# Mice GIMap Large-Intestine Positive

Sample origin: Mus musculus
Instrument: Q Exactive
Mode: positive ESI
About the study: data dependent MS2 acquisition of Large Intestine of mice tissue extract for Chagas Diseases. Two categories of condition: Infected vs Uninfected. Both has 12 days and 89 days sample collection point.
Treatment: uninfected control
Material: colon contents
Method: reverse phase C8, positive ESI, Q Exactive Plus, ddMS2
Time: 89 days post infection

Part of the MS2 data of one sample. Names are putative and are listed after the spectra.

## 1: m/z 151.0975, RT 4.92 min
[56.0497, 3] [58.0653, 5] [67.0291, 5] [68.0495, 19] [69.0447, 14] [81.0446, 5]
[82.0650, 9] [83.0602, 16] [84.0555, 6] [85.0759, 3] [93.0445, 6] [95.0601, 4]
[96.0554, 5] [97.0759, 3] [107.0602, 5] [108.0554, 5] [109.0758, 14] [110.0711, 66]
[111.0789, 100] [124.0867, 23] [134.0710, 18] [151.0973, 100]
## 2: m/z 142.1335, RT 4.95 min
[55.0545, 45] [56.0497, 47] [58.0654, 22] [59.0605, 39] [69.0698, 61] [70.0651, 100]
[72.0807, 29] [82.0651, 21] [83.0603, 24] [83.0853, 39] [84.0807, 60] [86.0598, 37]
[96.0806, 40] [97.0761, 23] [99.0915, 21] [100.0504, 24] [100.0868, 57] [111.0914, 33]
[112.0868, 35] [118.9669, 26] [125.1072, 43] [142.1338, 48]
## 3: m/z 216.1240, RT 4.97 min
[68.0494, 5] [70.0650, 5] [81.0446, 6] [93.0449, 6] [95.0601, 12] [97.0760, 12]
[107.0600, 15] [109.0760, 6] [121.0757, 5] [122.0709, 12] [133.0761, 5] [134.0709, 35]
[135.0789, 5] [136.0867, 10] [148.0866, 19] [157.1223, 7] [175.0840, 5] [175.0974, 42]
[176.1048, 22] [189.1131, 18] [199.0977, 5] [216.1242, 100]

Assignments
1 (151.0975): Ion formula C7H11N4+; adduct and structure open.
Assigned peaks: m/z 58.0653 C3H8N+ (C4H3N3 lost) | m/z 67.0291 C3H3N2+ (C4H8N2 lost) | m/z 68.0495 C4H6N+ (C3H5N3 lost) | m/z 69.0447 C3H5N2+ (C4H6N2 lost) | m/z 81.0446 C4H5N2+ (C3H6N2 lost) | m/z 82.0650 C5H8N+ (C2H3N3 lost) | m/z 83.0602 C4H7N2+ (C3H4N2 lost) | m/z 84.0555 C3H6N3+ (C4H5N lost) | m/z 93.0445 C5H5N2+ (C2H6N2 lost) | m/z 96.0554 C4H6N3+ (C3H5N lost) | m/z 107.0602 C6H7N2+ (CH4N2 lost) | m/z 108.0554 C5H6N3+ (C2H5N lost) | m/z 109.0758 C6H9N2+ (CH2N2 lost) | m/z 110.0711 C5H8N3+ (C2H3N lost) | m/z 124.0867 C6H10N3+ (HCN lost) | m/z 134.0710 C7H8N3+ (NH3 lost) | m/z 151.0973 C7H11N4+ (precursor)
2 (142.1335): Ion formula C7H16N3+; adduct and structure open.
Assigned peaks: m/z 55.0545 C4H7+ (C3H9N3 lost) | m/z 56.0497 C3H6N+ (C4H10N2 lost) | m/z 58.0654 C3H8N+ (C4H8N2 lost) | m/z 59.0605 C2H7N2+ (C5H9N lost) | m/z 69.0698 C5H9+ (C2H7N3 lost) | m/z 70.0651 C4H8N+ (C3H8N2 lost) | m/z 72.0807 C4H10N+ (C3H6N2 lost) | m/z 82.0651 C5H8N+ (C2H8N2 lost) | m/z 83.0603 C4H7N2+ (C3H9N lost) | m/z 83.0853 C6H11+ (CH5N3 lost) | m/z 84.0807 C5H10N+ (C2H6N2 lost) | m/z 96.0806 C6H10N+ (CH6N2 lost) | m/z 97.0761 C5H9N2+ (C2H7N lost) | m/z 99.0915 C5H11N2+ (C2H5N lost) | m/z 100.0868 C4H10N3+ (C3H6 lost) | m/z 111.0914 C6H11N2+ (CH5N lost) | m/z 112.0868 C5H10N3+ (C2H6 lost) | m/z 125.1072 C7H13N2+ (NH3 lost) | m/z 142.1338 C7H16N3+ (precursor)
3 (216.1240): Ion formula C11H14N5+; adduct and structure open.
Assigned peaks: m/z 68.0494 C4H6N+ | m/z 70.0650 C4H8N+ | m/z 81.0446 C4H5N2+ | m/z 93.0449 C5H5N2+ | m/z 95.0601 C5H7N2+ | m/z 97.0760 C5H9N2+ | m/z 107.0600 C6H7N2+ | m/z 109.0760 C6H9N2+ | m/z 121.0757 C7H9N2+ (C4H5N3 lost) | m/z 122.0709 C6H8N3+ (C5H6N2 lost) | m/z 133.0761 C8H9N2+ (C3H5N3 lost) | m/z 134.0709 C7H8N3+ (C4H6N2 lost) | m/z 135.0789 C7H9N3+• | m/z 136.0867 C7H10N3+ (C4H4N2 lost) | m/z 148.0866 C8H10N3+ (C3H4N2 lost) | m/z 175.0840 C8H9N5+• | m/z 175.0974 C9H11N4+ (C2H3N lost) | m/z 176.1048 C9H12N4+• | m/z 189.1131 C10H13N4+ (HCN lost) | m/z 199.0977 C11H11N4+ (NH3 lost) | m/z 216.1242 C11H14N5+ (precursor)
